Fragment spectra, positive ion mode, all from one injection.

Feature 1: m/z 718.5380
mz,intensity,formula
83.081,7,
86.093,8,
95.083,7,
97.104,7,
139.113,8,C9H15O+
142.021,8,
167.119,6,
184.070,54,
185.080,15,C9H13O4+
239.237,10,C16H31O+
239.276,7,
241.135,8,
247.186,6,
260.165,22,C16H22NO2+
267.231,7,C17H31O2+
339.290,7,C21H39O3+
341.265,7,
575.498,8,
576.502,8,
577.516,100,C37H69O4+ (C2H8NO4P lost)
578.523,48,
579.532,12,C37H71O4+ (C2H6NO4P lost)
Assignment: Ion formula C39H77NO8P+; adduct and structure open. Class: Glycerophospholipids. Estimated probability 1.00. Elutes at 10.1 min.

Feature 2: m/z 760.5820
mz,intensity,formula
98.980,3,
124.081,3,
125.002,3,
183.776,3,
183.941,3,
184.072,100,C5H15NO4P+
185.073,11,
206.946,5,
227.199,3,
237.105,3,
284.808,3,
346.281,3,
371.220,3,
446.339,3,
574.457,3,
617.508,5,C39H70O3P+ (C3H13NO5 lost)
652.486,3,
721.631,4,
757.282,3,
757.468,3,
758.554,5,
760.572,13,
Assignment: Lipid: PC 34:1 (C42H82NO8P, [M+H]+). Sum composition; the individual chains are not resolved. Elutes at 10.8 min.

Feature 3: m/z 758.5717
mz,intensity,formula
86.091,5,
107.086,2,
116.071,2,
123.114,2,
124.998,2,
134.094,2,
152.061,2,
177.112,2,
184.072,100,C5H15NO4P+
185.073,11,
186.082,4,
314.294,2,
389.306,2,
403.341,2,
470.292,2,
496.552,2,
Assignment: Level 3: PC 34:2 | C42H80NO8P | [M+H]+. Sum composition; the individual chains are not resolved. Elutes at 9.4 min.

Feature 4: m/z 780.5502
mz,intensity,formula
133.088,41,
184.072,89,C5H15NO4P+
185.074,26,
202.035,26,
271.080,25,
291.038,29,
314.939,29,
320.936,25,
322.266,28,
363.286,30,C23H39O3+
377.262,42,
378.208,27,C24H28NO3+
383.274,32,C29H35+
387.286,30,C25H39O3+
393.159,25,C24H26O3P+
435.297,30,
443.142,25,
591.551,34,C42H71O+ (C2H8NO7P lost)
649.885,26,
774.601,32,
778.369,26,
780.554,100,precursor
Assignment: Lipid: PC 36:5 (C44H78NO8P, [M+H]+). Elutes at 8.8 min.

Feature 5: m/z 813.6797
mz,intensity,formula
124.998,8,C4HN2O3+
165.950,7,
167.081,8,C8H11N2O2+
184.071,100,
185.077,15,
201.024,7,
227.196,8,
281.103,8,
282.244,6,C17H32NO2+
300.845,9,
349.306,7,
351.240,7,
363.312,7,
403.332,7,
417.252,7,
431.304,6,
457.283,6,
557.380,7,
795.704,7,
810.584,8,
811.657,9,
813.689,11,precursor
Assignment: sphingomyelin; SM 42:2;O2; C47H93N2O6P; [M+H]+. Sum composition; the individual chains are not resolved. Elutes at 9.5 min.

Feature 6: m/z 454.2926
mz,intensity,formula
81.072,14,
95.081,12,
97.094,11,
100.090,14,
101.105,12,
143.136,11,
161.004,12,
173.129,12,
194.985,11,
217.997,12,
226.205,12,
239.238,11,C16H31O+
256.224,12,
257.249,11,
258.254,11,
263.136,11,
279.193,11,
282.275,22,
313.271,100,C19H37O3+ (C2H8NO4P lost)
314.272,26,
333.172,11,
336.132,14,
Assignment: Level 3: LPE 16:0 | C21H44NO7P | [M+H]+. Branching and the place of the chain on the backbone are not determined. Elutes at 6.7 min.

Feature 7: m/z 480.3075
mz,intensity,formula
81.067,10,
83.080,15,
85.061,7,
86.089,6,
93.065,6,
95.081,14,
96.080,6,C6H10N+
97.097,6,
109.100,14,C8H13+
120.150,6,
121.103,7,
123.113,7,
155.013,13,
165.159,10,
247.239,6,
254.917,7,
293.164,9,
308.295,24,C20H38NO+ (C3H9O6P lost)
309.296,6,
339.287,100,C21H39O3+ (C2H8NO4P lost)
340.292,32,
341.295,8,
Assignment: [M+H]+ of LPE 18:1, C23H46NO7P (rule-based lipid annotation). Elutes at 6.9 min.

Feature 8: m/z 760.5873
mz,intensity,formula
101.071,40,
111.087,11,
156.021,12,
184.072,100,C5H15NO4P+
185.070,36,
216.108,13,
247.089,12,
255.226,10,
261.209,11,C17H27NO+•
311.302,13,
377.142,14,
377.262,11,
399.332,14,
413.198,11,
415.128,12,
425.163,14,
477.189,10,
507.366,11,
558.964,11,
593.269,13,
720.176,13,
760.587,14,precursor
Assignment: Lipid: PC 34:1 (C42H82NO8P, [M+H]+). Elutes at 12.0 min.

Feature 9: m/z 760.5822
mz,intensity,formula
86.052,8,
89.060,7,
104.103,8,
184.072,100,C5H15NO4P+
185.071,12,
186.084,7,
264.837,7,
292.966,10,
309.308,7,
347.257,7,C22H35O3+
355.072,7,
357.240,7,
358.131,8,
371.210,7,
380.274,8,
392.027,7,
410.260,9,
471.243,9,
544.023,7,
661.606,7,
714.608,7,
728.271,8,
Assignment: PC 34:1, C42H82NO8P, [M+H]+; phosphatidylcholine by its class-specific fragments. Elutes at 8.2 min.

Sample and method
Sample origin: Pseudomonas aeruginosa
Acquired on: maXis
This injection: treatment: no bicarbonate (control); strain: PA14
Dataset: Bicarbonate and Pseudomonas 3D
